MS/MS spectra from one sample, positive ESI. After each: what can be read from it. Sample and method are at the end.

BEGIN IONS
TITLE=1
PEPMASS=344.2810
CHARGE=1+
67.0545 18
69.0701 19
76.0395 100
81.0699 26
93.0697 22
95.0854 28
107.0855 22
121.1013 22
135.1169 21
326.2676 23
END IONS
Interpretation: The ion is C19H38NO4+. Estimated probability 1.00. RT 326 s.
Peak assignments: 326.2676: C19H36NO3+ loss of H2O; 135.1169: C10H15+; 121.1013: C9H13+; 107.0855: C8H11+; 95.0854: C7H11+; 93.0697: C7H9+; 81.0699: C6H9+; 76.0395: C2H6NO2+; 69.0701: C5H9+; 67.0545: C5H7+

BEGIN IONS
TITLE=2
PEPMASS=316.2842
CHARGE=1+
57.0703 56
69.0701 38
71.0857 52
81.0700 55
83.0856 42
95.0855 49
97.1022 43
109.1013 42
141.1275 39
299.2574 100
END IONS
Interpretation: The ion is C18H38NO3+. Estimated probability 1.00. RT 333 s.
Peak assignments: 299.2574: C18H35O3+ loss of NH3; 141.1275: C9H17O+; 109.1013: C8H13+; 95.0855: C7H11+; 83.0856: C6H11+; 81.0700: C6H9+; 71.0857: C5H11+; 69.0701: C5H9+; 57.0703: C4H9+

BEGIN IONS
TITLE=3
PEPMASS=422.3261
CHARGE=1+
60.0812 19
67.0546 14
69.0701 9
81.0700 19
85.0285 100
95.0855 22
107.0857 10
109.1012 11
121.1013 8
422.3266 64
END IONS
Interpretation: The ion is C25H44NO4+. Estimated probability 1.00. RT 305 s.
Peak assignments: 422.3266: C25H44NO4+ precursor; 121.1013: C9H13+; 109.1012: C8H13+; 107.0857: C8H11+; 95.0855: C7H11+; 85.0285: C4H5O2+; 81.0700: C6H9+; 69.0701: C5H9+; 67.0546: C5H7+; 60.0812: C3H10N+

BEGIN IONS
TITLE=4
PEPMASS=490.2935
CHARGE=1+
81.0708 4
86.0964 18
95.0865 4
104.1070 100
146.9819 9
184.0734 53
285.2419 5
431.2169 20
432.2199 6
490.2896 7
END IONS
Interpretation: Ion C24H45NO7P+, likely [M+H]+ of C24H44NO7P; structure open. Likely class: Glycerophospholipids. Estimated probability 0.94. RT 295 s.
Peak assignments: 490.2896: C24H45NO7P+ precursor; 285.2419: C17H33O3+; 184.0734: C5H15NO4P+; 104.1070: C5H14NO+; 86.0964: C5H12N+

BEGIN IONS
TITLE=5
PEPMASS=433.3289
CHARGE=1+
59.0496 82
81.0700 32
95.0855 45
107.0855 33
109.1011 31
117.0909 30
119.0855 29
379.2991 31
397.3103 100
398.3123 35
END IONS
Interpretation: The ion is C27H45O4+. Estimated probability 1.00. RT 315 s.
Peak assignments: 397.3103: C27H41O2+ loss of 2 H2O; 379.2991: C27H39O+ loss of 3 H2O; 119.0855: C9H11+; 117.0909: C6H13O2+; 109.1011: C8H13+; 107.0855: C8H11+; 95.0855: C7H11+; 81.0700: C6H9+; 59.0496: C3H7O+

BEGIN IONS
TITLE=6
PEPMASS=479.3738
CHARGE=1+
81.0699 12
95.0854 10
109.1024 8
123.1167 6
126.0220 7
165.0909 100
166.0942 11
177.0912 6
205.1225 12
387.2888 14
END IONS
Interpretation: Ion C29H51O5+, likely [M+H]+ of C29H50O5; structure open. Likely class: Prenol lipids. Estimated probability 0.97. RT 333 s.
Peak assignments: 205.1225: C13H17O2+; 177.0912: C11H13O2+; 165.0909: C10H13O2+; 123.1167: C9H15+; 95.0854: C7H11+; 81.0699: C6H9+
Candidates for C29H50O5 [M+H]+, with the chance of each: Cc1c(C)c2c(c(C)c1O)CCC(C)(CCCC(C)CCCC(C)(O)CCC(O)C(C)(C)O)O2 (0.30); CCC(O)C(O)CCC(C)(O)CCCC(C)CCCC1(C)CCc2c(C)c(O)c(C)c(C)c2O1 (0.06); Cc1c(C)c2c(c(C)c1O)CCC(C)(CCCC(CO)CCCC(CO)CCCC(C)CO)O2 (0.05); other (0.59)

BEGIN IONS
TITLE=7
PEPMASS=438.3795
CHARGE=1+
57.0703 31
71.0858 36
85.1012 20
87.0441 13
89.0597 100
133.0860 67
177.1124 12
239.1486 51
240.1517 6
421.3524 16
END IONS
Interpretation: Ion C23H52NO6+, likely [M+NH4]+ of C23H48O6; structure open. Likely class: Organooxygen compounds. Estimated probability 0.98. RT 334 s.
Peak assignments: 421.3524: C23H49O6+ loss of NH3; 239.1486: C10H23O6+; 87.0441: C4H7O2+; 85.1012: C6H13+; 71.0858: C5H11+; 57.0703: C4H9+
Candidates for C23H48O6 [M+NH4]+, with the chance of each: 2-[2-[2-[2-(2-tridecoxyethoxy)ethoxy]ethoxy]ethoxy]ethanol, CCCCCCCCCCCCCOCCOCCOCCOCCOCCO (0.30); other (0.70)

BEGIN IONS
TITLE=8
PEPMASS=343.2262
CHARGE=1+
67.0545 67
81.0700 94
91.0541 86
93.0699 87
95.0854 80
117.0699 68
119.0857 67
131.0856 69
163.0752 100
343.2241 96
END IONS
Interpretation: Not annotated. RT 320 s.

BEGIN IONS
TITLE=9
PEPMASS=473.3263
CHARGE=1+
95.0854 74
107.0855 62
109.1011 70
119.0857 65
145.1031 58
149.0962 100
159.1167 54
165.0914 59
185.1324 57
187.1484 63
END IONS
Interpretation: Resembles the [M+H]+ spectrum of Enoxolone (CC1(C(=O)O)CCC2(C)CCC3(C)C(=C2C1)CC(=O)C1C2(C)CCC(O)C(C)(C)C2CCC13C, m/z 471.3469); the precursor differs by +O -CH2. Likely C29H44O5, observed as [M+H]+. The link is tentative. RT 281 s.
Peak assignments: 187.1484: C14H19+; 159.1167: C12H15+; 149.0962: C10H13O+; 119.0857: C9H11+; 109.1011: C8H13+; 107.0855: C8H11+; 95.0854: C7H11+

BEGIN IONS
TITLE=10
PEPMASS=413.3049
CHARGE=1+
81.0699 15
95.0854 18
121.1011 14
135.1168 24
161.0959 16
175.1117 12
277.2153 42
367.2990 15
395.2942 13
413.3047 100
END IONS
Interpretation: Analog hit: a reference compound | CC(CCC(=O)O)C1CCC2C3=CC=C4CC(=O)CCC4(C)C3CCC21C | [M+H]+ | delta +42.0470 | +C3H6. Ion C27H41O3+, neutral C27H40O3. The scaffold is a hypothesis. RT 336 s.
Peak assignments: 413.3047: C27H41O3+ precursor; 395.2942: C27H39O2+ loss of H2O; 277.2153: C18H29O2+; 175.1117: C12H15O+; 161.0959: C11H13O+; 135.1168: C10H15+; 121.1011: C9H13+; 95.0854: C7H11+

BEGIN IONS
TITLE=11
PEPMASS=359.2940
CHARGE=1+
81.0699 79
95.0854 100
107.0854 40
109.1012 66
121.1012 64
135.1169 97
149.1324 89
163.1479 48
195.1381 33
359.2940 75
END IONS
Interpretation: The ion is C24H39O2+. Estimated probability 1.00. RT 324 s.
Peak assignments: 359.2940: C24H39O2+ precursor; 195.1381: C12H19O2+; 163.1479: C12H19+; 149.1324: C11H17+; 135.1169: C10H15+; 121.1012: C9H13+; 109.1012: C8H13+; 107.0854: C8H11+; 95.0854: C7H11+; 81.0699: C6H9+

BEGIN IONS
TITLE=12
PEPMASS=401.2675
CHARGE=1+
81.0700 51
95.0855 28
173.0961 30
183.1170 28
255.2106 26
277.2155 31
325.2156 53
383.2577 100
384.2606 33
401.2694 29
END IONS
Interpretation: The ion is C25H37O4+. Estimated probability 0.99. RT 292 s.
Peak assignments: 401.2694: C25H37O4+ precursor; 383.2577: C25H35O3+ loss of H2O; 325.2156: C22H29O2+ loss of C3H8O2; 277.2155: C18H29O2+; 255.2106: C19H27+; 183.1170: C14H15+; 173.0961: C12H13O+; 95.0855: C7H11+; 81.0700: C6H9+
Candidates for C25H36O4 [M+H]+, with the chance of each: Neocyclocitrinol C, CC(=CC(O)C(C)O)C1CCC2C3=CC(=O)C4CC(=CCC(O)C4)C3CCC12C (0.10); Cyclocitrinol, CC(O)C=CC(C)(O)C1CCC2C3=CC(=O)C4CC(=CCC(O)C4)C3CCC21C (0.09); Isocyclocitrinol B, CC=CC(O)C(C)(O)C1CCC2C3=CC(=O)C4CC(=CCC(O)C4)C3CCC21C (0.05); other (0.76)

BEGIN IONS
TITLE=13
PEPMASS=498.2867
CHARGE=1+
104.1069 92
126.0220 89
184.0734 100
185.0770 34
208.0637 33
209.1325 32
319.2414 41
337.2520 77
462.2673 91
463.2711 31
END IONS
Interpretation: Level 4: C26H44NO6S+. RT 326 s.
Peak assignments: 462.2673: C26H40NO4S+ loss of 2 H2O; 337.2520: C24H33O+; 319.2414: C24H31+; 209.1325: C16H17+; 208.0637: C7H14NO4S+; 184.0734: C9H12O4+•; 126.0220: C2H8NO3S+; 104.1069: C5H14NO+

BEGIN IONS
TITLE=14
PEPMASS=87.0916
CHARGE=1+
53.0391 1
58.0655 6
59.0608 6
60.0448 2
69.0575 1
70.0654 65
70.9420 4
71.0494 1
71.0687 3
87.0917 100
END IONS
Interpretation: The ion is C4H11N2+. Estimated probability 1.00. RT 339 s.
Peak assignments: 87.0917: C4H11N2+ precursor; 70.0654: C4H8N+ loss of NH3; 59.0608: C2H7N2+ loss of C2H4; 58.0655: C3H8N+ loss of CH3N

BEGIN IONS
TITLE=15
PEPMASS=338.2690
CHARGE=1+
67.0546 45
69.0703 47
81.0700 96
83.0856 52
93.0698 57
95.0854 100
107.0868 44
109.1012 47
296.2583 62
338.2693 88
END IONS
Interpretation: The ion is C20H36NO3+. Estimated probability 0.99. RT 325 s.
Peak assignments: 338.2693: C20H36NO3+ precursor; 296.2583: C18H34NO2+ loss of C2H2O; 109.1012: C8H13+; 95.0854: C7H11+; 93.0698: C7H9+; 83.0856: C6H11+; 81.0700: C6H9+; 69.0703: C5H9+; 67.0546: C5H7+

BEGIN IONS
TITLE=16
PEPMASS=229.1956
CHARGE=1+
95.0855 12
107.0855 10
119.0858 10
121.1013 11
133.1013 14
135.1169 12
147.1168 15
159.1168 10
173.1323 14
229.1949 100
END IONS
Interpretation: The ion is C17H25+. Estimated probability 0.99. RT 301 s.
Peak assignments: 229.1949: C17H25+ precursor; 173.1323: C13H17+ loss of C4H8; 159.1168: C12H15+ loss of C5H10; 147.1168: C11H15+ loss of C6H10; 135.1169: C10H15+ loss of C7H10; 133.1013: C10H13+ loss of C7H12; 121.1013: C9H13+; 119.0858: C9H11+; 107.0855: C8H11+; 95.0855: C7H11+

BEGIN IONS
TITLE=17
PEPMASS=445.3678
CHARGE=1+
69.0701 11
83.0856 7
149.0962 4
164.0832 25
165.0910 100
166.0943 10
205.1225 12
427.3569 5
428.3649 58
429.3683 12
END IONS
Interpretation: Ion C29H49O3+, likely [M+H]+ of C29H48O3; structure open. Estimated probability 0.88. RT 361 s.
Peak assignments: 428.3649: C29H48O2+•; 427.3569: C29H47O2+ loss of H2O; 205.1225: C13H17O2+; 165.0910: C10H13O2+; 164.0832: C10H12O2+•; 149.0962: C10H13O+; 83.0856: C6H11+; 69.0701: C5H9+
Candidates for C29H48O3 [M+H]+, with the chance of each: Cc1c(C)c2c(c(C)c1O)CC(=O)C(C)(CCCC(C)CCCC(C)CCCC(C)C)O2 (0.17); Cc1c(C)c2c(c(C)c1O)CCC(C)(CCCC(C)CCCC(C)CCCC1(C)CO1)O2 (in silico) (0.06); other (0.77)

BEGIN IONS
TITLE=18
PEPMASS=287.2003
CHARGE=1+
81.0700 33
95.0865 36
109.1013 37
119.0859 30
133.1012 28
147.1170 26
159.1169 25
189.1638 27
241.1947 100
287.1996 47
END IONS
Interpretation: The ion is C19H27O2+. Estimated probability 1.00. RT 284 s.
Peak assignments: 287.1996: C19H27O2+ precursor; 241.1947: C18H25+ loss of CH2O2; 189.1638: C14H21+ loss of C5H6O2; 159.1169: C12H15+; 147.1170: C11H15+; 133.1012: C10H13+; 119.0859: C9H11+; 109.1013: C8H13+; 95.0865: C7H11+; 81.0700: C6H9+

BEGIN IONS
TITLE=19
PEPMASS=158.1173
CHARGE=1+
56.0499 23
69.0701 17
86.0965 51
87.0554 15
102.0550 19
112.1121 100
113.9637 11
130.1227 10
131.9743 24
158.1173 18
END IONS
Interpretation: The ion is C8H16NO2+. Estimated probability 0.99. RT 337 s.
Peak assignments: 158.1173: C8H16NO2+ precursor; 130.1227: C7H16NO+ loss of CO; 112.1121: C7H14N+ loss of CH2O2; 102.0550: C4H8NO2+ loss of C4H8; 86.0965: C5H12N+ loss of C3H4O2; 69.0701: C5H9+ loss of C3H7NO2; 56.0499: C3H6N+

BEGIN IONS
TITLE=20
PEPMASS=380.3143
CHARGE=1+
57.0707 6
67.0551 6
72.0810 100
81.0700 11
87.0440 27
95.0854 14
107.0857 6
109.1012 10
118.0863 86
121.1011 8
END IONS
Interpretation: [M+H]+ of FA 18:2 amide of norvaline, C23H41NO3; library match, given at the level the spectrum supports. Double-bond position and branching are not determined. RT 340 s.
Peak assignments: 121.1011: C9H13+; 118.0863: C5H12NO2+; 109.1012: C8H13+; 107.0857: C8H11+; 95.0854: C7H11+; 87.0440: C4H7O2+; 81.0700: C6H9+; 72.0810: C4H10N+; 67.0551: C5H7+; 57.0707: C4H9+

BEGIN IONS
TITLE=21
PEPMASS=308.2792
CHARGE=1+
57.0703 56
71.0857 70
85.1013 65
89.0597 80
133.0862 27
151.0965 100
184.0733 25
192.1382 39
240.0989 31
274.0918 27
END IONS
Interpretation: Ion C16H38NO4+, likely [M+NH4]+ of C16H34O4; structure open. Likely class: Organooxygen compounds. Estimated probability 0.92. RT 309 s.
Peak assignments: 151.0965: C6H15O4+; 85.1013: C6H13+; 71.0857: C5H11+; 57.0703: C4H9+
Candidates for C16H34O4 [M+NH4]+, with the chance of each: 2-[2-(2-decoxyethoxy)ethoxy]ethanol, CCCCCCCCCCOCCOCCOCCO (0.32); 2-[2-[2-(7-methylnonoxy)ethoxy]ethoxy]ethanol, CCC(C)CCCCCCOCCOCCOCCO (0.06); 2-[2-[2-(8-methylnonoxy)ethoxy]ethoxy]ethanol, CC(C)CCCCCCCOCCOCCOCCO (0.05); 2-[2-[2-(3-methylnonoxy)ethoxy]ethoxy]ethanol, CCCCCCC(C)CCOCCOCCOCCO (0.04); 2-[2-[2-(2-methylnonoxy)ethoxy]ethoxy]ethanol, CCCCCCCC(C)COCCOCCOCCO (0.03); other (0.50)

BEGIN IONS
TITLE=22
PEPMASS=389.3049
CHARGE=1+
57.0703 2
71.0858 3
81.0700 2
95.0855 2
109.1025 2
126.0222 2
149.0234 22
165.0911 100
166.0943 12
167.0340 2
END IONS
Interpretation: Ion C25H41O3+, likely [M+H]+ of C25H40O3; structure open. Estimated probability 0.90. RT 345 s.
Peak assignments: 165.0911: C10H13O2+; 149.0234: C8H5O3+
Candidates for C25H40O3 [M+H]+, with the chance of each: CC(=O)C(C)CCCC(C)CCCC1(C)CCc2c(C)c(O)c(C)c(C)c2O1 (0.45); CCCCCCCCCCC1(C)CCc2c(C)c(OC(C)=O)c(C)c(C)c2O1 (0.04); Cc1c(C)c2c(c(C)c1O)CCC(C)(CCCC(C)CCCC(C)CC=O)O2 (in silico) (0.03); other (0.48)

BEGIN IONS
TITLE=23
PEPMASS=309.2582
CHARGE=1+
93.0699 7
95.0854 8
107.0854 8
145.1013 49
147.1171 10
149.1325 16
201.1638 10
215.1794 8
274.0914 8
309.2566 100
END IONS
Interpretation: The ion is C23H33+. May be an in-source fragment. Estimated probability 0.97. RT 290 s.
Peak assignments: 309.2566: C23H33+ precursor; 215.1794: C16H23+ loss of C7H10; 201.1638: C15H21+; 149.1325: C11H17+; 147.1171: C11H15+; 145.1013: C11H13+; 107.0854: C8H11+; 95.0854: C7H11+; 93.0699: C7H9+

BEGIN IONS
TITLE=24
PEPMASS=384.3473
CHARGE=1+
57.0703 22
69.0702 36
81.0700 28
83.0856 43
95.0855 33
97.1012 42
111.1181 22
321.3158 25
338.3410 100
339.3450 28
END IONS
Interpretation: Ion C23H46NO3+, likely [M+H]+ of C23H45NO3; structure open. Estimated probability 0.98. RT 352 s.
Peak assignments: 338.3410: C22H44NO+ loss of CH2O2; 321.3158: C22H41O+ loss of CH5NO2; 97.1012: C7H13+; 95.0855: C7H11+; 83.0856: C6H11+; 81.0700: C6H9+; 69.0702: C5H9+; 57.0703: C4H9+

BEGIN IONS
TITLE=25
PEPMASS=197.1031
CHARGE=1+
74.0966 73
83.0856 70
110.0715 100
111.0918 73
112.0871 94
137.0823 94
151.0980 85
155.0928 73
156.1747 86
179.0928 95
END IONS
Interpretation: Ion formula probably C8H13N4O2+. Estimated probability 0.54. RT 459 s.
Peak assignments: 179.0928: C8H11N4O+ loss of H2O; 155.0928: C6H11N4O+ loss of C2H2O; 151.0980: C7H11N4+ loss of CH2O2; 137.0823: C6H9N4+ loss of C2H4O2; 112.0871: C5H10N3+ loss of C3H3NO2; 111.0918: C6H11N2+ loss of C2H2N2O2; 110.0715: C5H8N3+ loss of C3H5NO2; 83.0856: C6H11+

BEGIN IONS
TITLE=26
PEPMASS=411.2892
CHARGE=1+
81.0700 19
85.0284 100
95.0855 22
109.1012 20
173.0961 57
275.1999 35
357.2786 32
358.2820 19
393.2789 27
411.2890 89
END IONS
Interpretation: Precursor ion composition C27H39O3+; no structure assigned. RT 312 s.
Peak assignments: 411.2890: C27H39O3+ precursor; 393.2789: C27H37O2+ loss of H2O; 357.2786: C24H37O2+ loss of C3H2O; 275.1999: C18H27O2+; 173.0961: C12H13O+; 109.1012: C8H13+; 95.0855: C7H11+; 85.0284: C4H5O2+; 81.0700: C6H9+

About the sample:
Species: Mus musculus
MS platform: Q-Exactive
Preparation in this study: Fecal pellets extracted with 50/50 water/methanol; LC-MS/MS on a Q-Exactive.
Medium: high-fat diet
Latitude and longitude as deposited: 32.84 N, 117.26 W
Treatment: intermittent hypoxia (IHH)
Material: feces
Setting: In chamber
Cage: 1
Time: collection 7
Genotype: LDLR knockout
Dose: 8 weeks
Extract: 50/50 water/methanol
Data set: Mouse Fecal Metabolites
